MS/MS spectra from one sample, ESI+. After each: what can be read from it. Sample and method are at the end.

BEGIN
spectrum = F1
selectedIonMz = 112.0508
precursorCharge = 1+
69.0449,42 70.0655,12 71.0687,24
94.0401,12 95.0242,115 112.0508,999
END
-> Ion formula C4H6N3O+; adduct and structure open. It comes off at 7.0 min. CE 30.
Peaks:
- 69.0449: C3H5N2+ loss of HNCO
- 94.0401: C4H4N3+ loss of H2O
- 95.0242: C4H3N2O+ loss of NH3
- 112.0508: precursor

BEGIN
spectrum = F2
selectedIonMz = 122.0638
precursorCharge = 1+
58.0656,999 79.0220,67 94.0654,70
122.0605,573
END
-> C4H12NOS+; most likely C4H11NOS as [M+H]+. No structure assigned. It comes off at 7.2 min. CE 30.
Peaks:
- 58.0656: C3H8N+ loss of CH4OS
- 79.0220: C2H7OS+ loss of C2H5N

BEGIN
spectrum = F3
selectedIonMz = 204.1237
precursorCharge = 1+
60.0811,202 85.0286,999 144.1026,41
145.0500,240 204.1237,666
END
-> Ion formula C9H18NO4+; adduct and structure open. It comes off at 7.3 min. CE 30.
Peaks:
- 60.0811: C3H10N+ loss of C6H8O4
- 85.0286: C4H5O2+ loss of C5H13NO2
- 144.1026: C7H14NO2+ loss of C2H4O2
- 145.0500: C6H9O4+ loss of C3H9N
- 204.1237: precursor

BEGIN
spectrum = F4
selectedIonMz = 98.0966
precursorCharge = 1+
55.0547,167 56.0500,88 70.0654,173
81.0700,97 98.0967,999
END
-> Ion formula C6H12N+; adduct and structure open. It comes off at 7.4 min. CE 30.
Peaks:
- 55.0547: C4H7+ loss of C2H5N
- 56.0500: C3H6N+ loss of C3H6
- 70.0654: C4H8N+ loss of C2H4
- 81.0700: C6H9+ loss of NH3
- 98.0967: precursor

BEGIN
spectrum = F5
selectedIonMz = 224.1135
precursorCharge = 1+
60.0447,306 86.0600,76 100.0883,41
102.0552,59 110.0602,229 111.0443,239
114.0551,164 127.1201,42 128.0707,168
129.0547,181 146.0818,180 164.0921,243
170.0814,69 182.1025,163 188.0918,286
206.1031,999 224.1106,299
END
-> C8H18NO6+; most likely C8H17NO6 as [M+H]+. No structure assigned. It comes off at 7.4 min. CE 30.
Peaks:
- 60.0447: C2H6NO+ loss of C6H12O5
- 86.0600: C4H8NO+ loss of C4H10O5
- 102.0552: C4H8NO2+ loss of C4H10O4
- 110.0602: C6H8NO+ loss of C2H10O5
- 111.0443: C6H7O2+ loss of C2H11NO4
- 114.0551: C5H8NO2+ loss of C3H10O4
- 128.0707: C6H10NO2+ loss of C2H8O4
- 129.0547: C6H9O3+ loss of C2H9NO3
- 146.0818: C6H12NO3+ loss of C2H6O3
- 164.0921: C6H14NO4+ loss of C2H4O2
- 170.0814: C8H12NO3+ loss of 3 H2O
- 182.1025: C6H16NO5+ loss of C2H2O
- 188.0918: C8H14NO4+ loss of 2 H2O
- 206.1031: C8H16NO5+ loss of H2O
Candidates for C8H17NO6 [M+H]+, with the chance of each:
- N-(1,3,4,5,6-pentahydroxyhexan-2-yl)acetamide, CC(=O)NC(CO)C(O)C(O)C(O)CO (45%)
- N-[(2S,3R,4R,5R)-2,3,4,5,6-pentahydroxyhexyl]acetamide, CC(=O)NCC(O)C(O)C(O)C(O)CO (10%)
- CC(=O)NC(CO)C(O)C(CO)OCO (4%)
- none of these (41%)

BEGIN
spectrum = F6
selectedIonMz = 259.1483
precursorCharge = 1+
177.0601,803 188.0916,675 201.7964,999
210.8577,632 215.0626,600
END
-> Unknown. It comes off at 7.5 min. CE 30.

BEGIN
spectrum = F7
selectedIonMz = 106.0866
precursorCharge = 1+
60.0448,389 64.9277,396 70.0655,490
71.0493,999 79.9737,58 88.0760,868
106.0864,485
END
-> C4H12NO2+; most likely C4H11NO2 as [M+H]+. No structure assigned. It comes off at 7.6 min. CE 30.
Peaks:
- 60.0448: C2H6NO+ loss of C2H6O
- 70.0655: C4H8N+ loss of 2 H2O
- 71.0493: C4H7O+ loss of H2O + NH3
- 88.0760: C4H10NO+ loss of H2O
- 106.0864: precursor
Candidates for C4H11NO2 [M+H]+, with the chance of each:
- 2-aminobutane-1,4-diol, NC(CO)CCO (21%)
- none of these (79%)

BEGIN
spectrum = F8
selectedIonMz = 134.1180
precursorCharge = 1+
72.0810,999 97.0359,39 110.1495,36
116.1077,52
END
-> C6H16NO2+; most likely C6H15NO2 as [M+H]+. No structure assigned. It comes off at 7.7 min. CE 30.
Peaks:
- 72.0810: C4H10N+ loss of C2H6O2
- 116.1077: C6H14NO+ loss of H2O
Candidates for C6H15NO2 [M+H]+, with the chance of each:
- 1-(3-hydroxypropylamino)propan-2-ol, CC(O)CNCCCO (in silico) (10%)
- 2-(2-(Dimethylamino)ethoxy)ethanol, CN(C)CCOCCO (4%)
- none of these (86%)

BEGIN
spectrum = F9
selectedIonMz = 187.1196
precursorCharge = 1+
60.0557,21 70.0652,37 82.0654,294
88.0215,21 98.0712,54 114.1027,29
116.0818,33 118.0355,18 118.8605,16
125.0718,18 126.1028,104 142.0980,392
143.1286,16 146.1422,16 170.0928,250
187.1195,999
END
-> Ion formula C7H15N4O2+; adduct and structure open. It comes off at 7.8 min. CE 30.
Peaks:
- 70.0652: C4H8N+ loss of C3H7N3O2
- 82.0654: C5H8N+ loss of C2H7N3O2
- 98.0712: C4H8N3+ loss of C3H7NO2
- 114.1027: C5H12N3+ loss of C2H3NO2
- 116.0818: C4H10N3O+ loss of C3H5NO
- 125.0718: C6H9N2O+ loss of CH6N2O
- 126.1028: C6H12N3+ loss of CH3NO2
- 142.0980: C6H12N3O+ loss of CH3NO
- 143.1286: C6H15N4+ loss of CO2
- 170.0928: C7H12N3O2+ loss of NH3
- 187.1195: precursor
Candidates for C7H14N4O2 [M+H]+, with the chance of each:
- NC1=NCCC(CC(N)C(=O)O)N1 (6%)
- 1-[2-[(2S,4R)-4-amino-5-oxooxolan-2-yl]ethyl]guanidine, N=C(N)NCCC1CC(N)C(=O)O1 (4%)
- none of these (90%)

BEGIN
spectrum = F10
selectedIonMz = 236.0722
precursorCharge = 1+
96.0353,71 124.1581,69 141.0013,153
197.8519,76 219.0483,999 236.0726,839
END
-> Unassigned. It comes off at 7.8 min. CE 30.

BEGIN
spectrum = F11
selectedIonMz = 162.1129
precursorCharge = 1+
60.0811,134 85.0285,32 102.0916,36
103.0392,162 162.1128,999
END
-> Ion formula C7H16NO3+; adduct and structure open. It comes off at 7.9 min. CE 30.
Peaks:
- 60.0811: C3H10N+ loss of C4H6O3
- 85.0285: C4H5O2+ loss of C3H11NO
- 102.0916: C5H12NO+ loss of C2H4O2
- 103.0392: C4H7O3+ loss of C3H9N
- 162.1128: precursor

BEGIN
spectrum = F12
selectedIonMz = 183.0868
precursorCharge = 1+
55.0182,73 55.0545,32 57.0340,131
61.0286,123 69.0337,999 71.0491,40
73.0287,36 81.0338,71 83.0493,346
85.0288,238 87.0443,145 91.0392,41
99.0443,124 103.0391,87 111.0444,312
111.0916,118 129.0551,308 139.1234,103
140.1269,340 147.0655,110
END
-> C6H15O6+; most likely C6H14O6 as [M+H]+. No structure assigned. It comes off at 7.9 min. CE 30.
Peaks:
- 55.0182: C3H3O+ loss of C3H12O5
- 57.0340: C3H5O+ loss of C3H10O5
- 61.0286: C2H5O2+ loss of C4H10O4
- 69.0337: C4H5O+ loss of C2H10O5
- 81.0338: C5H5O+ loss of CH10O5
- 83.0493: C5H7O+ loss of CH8O5
- 85.0288: C4H5O2+ loss of C2H10O4
- 87.0443: C4H7O2+ loss of C2H8O4
- 91.0392: C3H7O3+ loss of C3H8O3
- 99.0443: C5H7O2+ loss of CH8O4
- 103.0391: C4H7O3+ loss of C2H8O3
- 111.0444: C6H7O2+ loss of H8O4
- 129.0551: C6H9O3+ loss of 3 H2O
- 147.0655: C6H11O4+ loss of 2 H2O
Candidates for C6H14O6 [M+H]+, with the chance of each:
- Mannitol, OCC(O)C(O)C(O)C(O)CO (44%)
- none of these (56%)

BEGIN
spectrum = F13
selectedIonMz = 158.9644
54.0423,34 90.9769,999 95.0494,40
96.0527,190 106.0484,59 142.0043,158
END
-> Unassigned. It comes off at 7.9 min. CE 30.

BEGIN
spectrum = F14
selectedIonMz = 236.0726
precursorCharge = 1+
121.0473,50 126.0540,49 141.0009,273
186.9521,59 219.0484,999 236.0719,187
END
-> Not annotated. It comes off at 8.0 min. CE 30.

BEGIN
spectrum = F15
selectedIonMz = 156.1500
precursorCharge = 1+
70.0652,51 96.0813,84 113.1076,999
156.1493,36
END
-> C8H18N3+; most likely C8H17N3 as [M+H]+. No structure assigned. It comes off at 8.0 min. CE 30.
Peaks:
- 70.0652: C4H8N+ loss of C4H10N2
- 96.0813: C6H10N+ loss of C2H8N2
- 113.1076: C6H13N2+ loss of C2H5N
- 156.1493: precursor
Candidates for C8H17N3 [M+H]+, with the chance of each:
- 1-[2-(aziridin-1-yl)ethyl]piperazine, C1CN(CCN2CC2)CCN1 (10%)
- none of these (90%)

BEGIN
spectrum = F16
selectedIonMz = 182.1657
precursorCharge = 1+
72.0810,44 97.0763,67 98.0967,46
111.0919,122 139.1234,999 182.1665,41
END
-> C10H20N3+; most likely C10H19N3 as [M+H]+. No structure assigned. It comes off at 8.0 min. CE 30.
Peaks:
- 72.0810: C4H10N+ loss of C6H10N2
- 97.0763: C5H9N2+ loss of C5H11N
- 98.0967: C6H12N+ loss of C4H8N2
- 111.0919: C6H11N2+ loss of C4H9N
- 139.1234: C8H15N2+ loss of C2H5N
- 182.1665: precursor

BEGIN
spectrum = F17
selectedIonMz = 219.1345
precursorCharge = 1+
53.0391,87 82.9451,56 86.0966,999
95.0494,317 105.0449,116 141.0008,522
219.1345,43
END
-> C9H19N2O4+; most likely C9H18N2O4 as [M+H]+. No structure assigned. Class: Carboxylic acids and derivatives. It comes off at 8.0 min. CE 30.
Peaks:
- 53.0391: C4H5+ loss of C5H14N2O4
- 86.0966: C5H12N+ loss of C4H7NO4
- 95.0494: C6H7O+ loss of C3H12N2O3
- 105.0449: C6H5N2+ loss of C3H14O4
- 219.1345: precursor
Candidates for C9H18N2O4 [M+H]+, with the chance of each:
- Leu-Ser, CC(C)CC(N)C(=O)NC(CO)C(=O)O (12%)
- none of these (88%)

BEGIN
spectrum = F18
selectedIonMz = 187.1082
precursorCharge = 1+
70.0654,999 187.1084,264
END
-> C8H15N2O3+; most likely C8H14N2O3 as [M+H]+. No structure assigned. It comes off at 8.0 min. CE 30.
Peaks:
- 70.0654: C4H8N+ loss of C4H7NO3
- 187.1084: precursor
Candidates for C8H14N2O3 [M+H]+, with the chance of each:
- H-pro-ala-oh, CC(NC(=O)C1CCCN1)C(=O)O (38%)
- Alanyl-proline, CC(N)C(=O)N1CCCC1C(=O)O (4%)
- none of these (58%)

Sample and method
Organism or sample type: Homo sapiens
MS platform: Thermo Q Exactive Plus Orbitrap
Method: HILIC, positive mode
Material: jejunum lumen supernatant
Time: time point 6
Sample: factor: Time point 6
Study: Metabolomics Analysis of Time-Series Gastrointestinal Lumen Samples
